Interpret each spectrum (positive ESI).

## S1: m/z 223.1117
[104.0163,6] / [141.0699,4] C11H9+ (loss of C5H6O) / [153.0696,18] C12H9+ (loss of C4H6O) / [155.0851,6] C12H11+ (loss of C4H4O) / [165.0696,21] C13H9+ (loss of C3H6O) /
[166.0775,12] C13H10+• / [167.0852,15] C13H11+ (loss of C3H4O) / [178.0776,4] / [179.0852,74] C14H11+ (loss of C2H4O) / [180.0930,29] C14H12+• /
[181.0674,4] / [181.1009,94] C14H13+ (loss of C2H2O) / [190.0776,4] / [193.1009,7] C15H13+ (loss of CH2O) / [195.0802,3] /
[195.1165,100] C15H15+ (loss of CO) / [203.0851,2] / [205.1010,33] C16H13+ (loss of H2O) / [208.0884,4] / [223.1115,64] C16H15O+ precursor
Annotation: Ion formula C16H15O+; adduct and structure open. Confidence 1.00. Elutes at 239 s.

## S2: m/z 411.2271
[81.0294,3] / [101.0597,5] C5H9O2+ / [113.0709,18] C5H9N2O+ / [126.9463,2] / [129.0699,9] C10H9+ /
[139.0862,55] C7H11N2O+ / [141.0695,18] C11H9+ / [143.0853,17] C11H11+ / [155.0857,12] C12H11+ / [166.0849,3] /
[167.0811,70] C8H11N2O2+ / [167.1173,18] C9H15N2O+ / [168.0892,32] C8H12N2O2+• / [169.0978,38] C8H13N2O2+ / [179.0854,5] C14H11+ /
[181.1004,23] C14H13+ / [183.1167,32] C14H15+ / [184.1118,20] C13H14N+ / [193.1335,3] / [197.1322,12] C15H17+ /
[207.1170,34] C16H15+ / [225.1273,100] C16H17O+ / [243.1373,35] C16H19O2+ / [268.1686,4] / [281.1637,33] C18H21N2O+ /
[309.1589,53] C19H21N2O2+ / [365.2218,4] / [393.2176,13] C24H29N2O3+ (loss of H2O) / [411.2302,19] C24H31N2O4+ precursor
Annotation: Ion C24H31N2O4+, likely [M+H]+ of C24H30N2O4; structure open. Confidence 0.81. Elutes at 238 s.
Candidates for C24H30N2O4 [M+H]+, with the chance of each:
0.13 diethyl 2-(4-benzhydrylpiperazin-1-yl)propanedioate, CCOC(=O)C(C(=O)OCC)N1CCN(C(c2ccccc2)c2ccccc2)CC1
0.87 none of these

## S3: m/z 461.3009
[116.0704,19] C5H10NO2+ / [137.0596,3] / [165.0906,3] / [213.1230,100] C10H17N2O3+ / [217.1335,2] /
[221.1534,4] C14H21O2+ / [249.1846,24] C16H25O2+
Annotation: Ion formula C26H41N2O5+; adduct and structure open. Confidence 0.98. Elutes at 237 s.

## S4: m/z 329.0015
[82.0651,1] / [86.0963,4] / [102.0174,1] / [118.0860,5] / [120.0437,1] /
[128.0525,3] / [129.0562,1] / [130.0486,10] / [131.0520,1] / [132.1017,1] /
[146.0432,1] / [148.0226,4] / [172.0421,2] / [173.0459,1] / [174.0374,8] C10H8NS+ /
[182.0438,1] / [184.1323,1] / [190.0313,1] / [192.0270,7] / [193.0307,2] /
[194.0322,1] / [226.2164,3] / [285.0120,27] C12H10N2NaOS2+ (loss of CO2) / [296.0670,1] / [301.0066,2] C12H10N2NaO2S2+ (loss of CO) /
[329.0019,100] C13H10N2NaO3S2+ precursor
Annotation: Ion C13H10N2NaO3S2+, likely [M+Na]+ of C13H10N2O3S2; structure open. This ion alone may not settle the call. Confidence 0.93. Elutes at 236 s.

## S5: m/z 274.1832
[79.0543,4] / [81.0699,40] C6H9+ / [83.0491,2] / [83.0855,4] / [91.0541,5] C7H7+ /
[93.0698,6] C7H9+ / [95.0854,41] C7H11+ / [97.0647,3] / [97.1012,4] C7H13+ / [105.0697,9] C8H9+ /
[107.0853,4] C8H11+ / [109.0646,2] / [109.1012,4] / [115.0390,2] / [119.0854,18] C9H11+ /
[121.1010,8] C9H13+ / [123.0803,4] C8H11O+ / [133.1010,11] C10H13+ / [135.1166,17] C10H15+ / [137.0967,3] /
[137.1323,100] C10H17+ / [157.0649,3] / [158.0679,4] / [158.1043,3] / [161.1323,56] C12H17+ /
[168.0885,6] / [179.1428,44] C12H19O+ (loss of C2H9NOS) / [185.0958,13] / [186.0992,49] / [196.0832,4] /
[197.1530,4] C12H21O2+ (loss of C2H7NS) / [213.0907,4] / [214.0942,26] / [228.1384,2] / [256.1048,4] /
[257.1565,15] C14H25O2S+ (loss of NH3)
Annotation: Ion formula C14H28NO2S+; adduct and structure open. Confidence 0.96. Elutes at 238 s.

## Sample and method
Source: Pseudomonas
Acquired on: Q Exactive
Preparation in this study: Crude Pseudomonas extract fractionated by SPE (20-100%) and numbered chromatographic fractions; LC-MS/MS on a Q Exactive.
Study design: Bioactivity-guided fractionation of a crude Pseudomonas extract. The extract was separated by solid-phase extraction steps and numbered fractions, which were analysed by LC-MS/MS.
Project: Fractions Pseudomonas
